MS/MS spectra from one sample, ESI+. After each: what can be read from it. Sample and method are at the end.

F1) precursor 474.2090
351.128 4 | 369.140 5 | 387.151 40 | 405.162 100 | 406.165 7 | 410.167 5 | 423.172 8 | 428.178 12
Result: Unknown. Retention time: 326 s.

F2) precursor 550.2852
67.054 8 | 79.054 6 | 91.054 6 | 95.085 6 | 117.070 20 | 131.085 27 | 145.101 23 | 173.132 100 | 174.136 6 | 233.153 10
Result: C25H44NO12+; most likely C25H40O12 as [M+NH4]+. No structure assigned. Estimated probability 0.79. Retention time: 321 s.
Peak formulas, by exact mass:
- 67.054 C5H7+
- 79.054 C6H7+
- 91.054 C7H7+
- 95.085 C7H11+
- 117.070 C9H9+
- 131.085 C10H11+
- 145.101 C11H13+
- 173.132 C13H17+
- 233.153 C15H21O2+

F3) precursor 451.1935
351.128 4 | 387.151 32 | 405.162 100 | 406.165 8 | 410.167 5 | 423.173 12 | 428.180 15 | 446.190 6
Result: Unassigned. Retention time: 325 s.

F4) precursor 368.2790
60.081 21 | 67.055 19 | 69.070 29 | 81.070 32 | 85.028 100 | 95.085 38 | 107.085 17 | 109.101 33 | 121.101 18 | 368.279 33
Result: Ion formula C21H38NO4+; adduct and structure open. Class: Fatty Acyls. Estimated probability 1.00. Retention time: 331 s.
Peak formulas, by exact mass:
- 60.081 C3H10N+
- 67.055 C5H7+
- 69.070 C5H9+
- 81.070 C6H9+
- 85.028 C4H5O2+
- 95.085 C7H11+
- 107.085 C8H11+
- 109.101 C8H13+
- 121.101 C9H13+
- 368.279 C21H38NO4+ (precursor)

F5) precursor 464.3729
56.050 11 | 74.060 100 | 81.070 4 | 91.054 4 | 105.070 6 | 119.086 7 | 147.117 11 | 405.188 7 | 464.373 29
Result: Tentative composition C28H50NO4+. Estimated probability 0.78. Retention time: 300 s.
Peak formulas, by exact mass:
- 56.050 C3H6N+
- 74.060 C3H8NO+
- 81.070 C6H9+
- 91.054 C7H7+
- 105.070 C8H9+
- 119.086 C9H11+
- 147.117 C11H15+
- 464.373 C28H50NO4+ (precursor)

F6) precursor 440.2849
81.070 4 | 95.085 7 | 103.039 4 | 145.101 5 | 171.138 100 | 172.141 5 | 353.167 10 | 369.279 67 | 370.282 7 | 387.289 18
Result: C20H42NO9+; most likely C20H38O9 as [M+NH4]+. No structure assigned. Estimated probability 0.93. Retention time: 314 s.
Peak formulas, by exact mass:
- 81.070 C6H9+
- 95.085 C7H11+
- 103.039 C4H7O3+
- 145.101 C11H13+
- 171.138 C10H19O2+
Ranked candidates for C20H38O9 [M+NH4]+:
- 48% CCCCCCCC(=O)OCCOCCOCCOCCOCCOCC(=O)O
- 14% CCCCC(CC)C(=O)OCCOCCOCCOCCOCCOCC(=O)O
- 38% other

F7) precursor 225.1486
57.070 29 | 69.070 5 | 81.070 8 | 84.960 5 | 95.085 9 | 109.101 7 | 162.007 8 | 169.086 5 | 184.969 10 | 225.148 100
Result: C13H21O3+; most likely C13H20O3 as [M+H]+. No structure assigned. Estimated probability 0.95. Retention time: 312 s.
Peak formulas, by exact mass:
- 57.070 C4H9+
- 69.070 C5H9+
- 81.070 C6H9+
- 95.085 C7H11+
- 109.101 C8H13+
- 169.086 C9H13O3+
- 225.148 C13H21O3+ (precursor)
Ranked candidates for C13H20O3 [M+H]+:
- 11% 6-butan-2-yl-4-hydroxy-3-(2-methylpropyl)pyran-2-one, CCC(C)c1cc(O)c(CC(C)C)c(=O)o1
- 89% other

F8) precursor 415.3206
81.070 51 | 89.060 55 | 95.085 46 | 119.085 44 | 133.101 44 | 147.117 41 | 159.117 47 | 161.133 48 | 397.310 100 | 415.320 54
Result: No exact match. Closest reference: a known compound, CCOC(=O)CCC(C)C1CCC2C3CCC4CC(O)CCC4(C)C3CC(O)C12C ([M+H-H2O]+ 403.3207), shifted by +12.0000 (+C). (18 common, 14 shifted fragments) That gives C27H43O3+. The link is tentative. Retention time: 311 s.
Peak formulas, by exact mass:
- 81.070 C6H9+
- 95.085 C7H11+
- 119.085 C9H11+
- 147.117 C11H15+
- 159.117 C12H15+
- 161.133 C12H17+
- 397.310 C27H41O2+
- 415.320 C27H43O3+ (precursor)

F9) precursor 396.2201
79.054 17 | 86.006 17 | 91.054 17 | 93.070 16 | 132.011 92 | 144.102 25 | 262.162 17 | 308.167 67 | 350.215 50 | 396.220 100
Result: C21H34NO4S+; most likely C21H33NO4S as [M+H]+. No structure assigned. Class: Carboxylic acids and derivatives. Estimated probability 0.95. Retention time: 315 s.
Peak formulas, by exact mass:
- 79.054 C6H7+
- 86.006 C3H4NS+
- 91.054 C7H7+
- 93.070 C7H9+
- 132.011 C4H6NO2S+
- 144.102 C7H14NO2+
- 262.162 C16H24NS+
- 308.167 C17H26NO2S+
- 350.215 C20H32NO2S+
- 396.220 C21H34NO4S+ (precursor)

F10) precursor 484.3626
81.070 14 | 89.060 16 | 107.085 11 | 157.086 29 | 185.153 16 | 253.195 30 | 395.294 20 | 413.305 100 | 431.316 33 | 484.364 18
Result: Ion formula C27H50NO6+; adduct and structure open. Class: Steroids and steroid derivatives. Estimated probability 1.00. Retention time: 295 s.
Peak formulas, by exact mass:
- 81.070 C6H9+
- 107.085 C8H11+
- 157.086 C8H13O3+
- 185.153 C11H21O2+
- 253.195 C19H25+
- 395.294 C27H39O2+
- 413.305 C27H41O3+
- 431.316 C27H43O4+
- 484.364 C27H50NO6+ (precursor)

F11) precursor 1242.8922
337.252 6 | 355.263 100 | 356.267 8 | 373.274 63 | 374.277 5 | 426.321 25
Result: Unassigned. Retention time: 296 s.

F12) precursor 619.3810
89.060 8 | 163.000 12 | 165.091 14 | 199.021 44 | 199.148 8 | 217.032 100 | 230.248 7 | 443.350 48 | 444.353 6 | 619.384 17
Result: C33H56NaO9+; most likely C33H56O9 as [M+Na]+. No structure assigned. Estimated probability 0.92. Retention time: 332 s.
Peak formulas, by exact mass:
- 163.000 C6H4NaO4+
- 165.091 C10H13O2+
- 199.021 C6H8NaO6+
- 199.148 C15H19+
- 217.032 C6H10NaO7+
- 443.350 C27H48NaO3+
- 619.384 C33H56NaO9+ (precursor)

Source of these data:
Species: Homo sapiens
Instrument: Q Exactive
Study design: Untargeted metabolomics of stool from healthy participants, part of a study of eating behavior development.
Material: stool
Method: C18 RP-UHPLC, Q Exactive, positive mode
Extract: ethanol-water (9:1)
Clinical group: healthy
Data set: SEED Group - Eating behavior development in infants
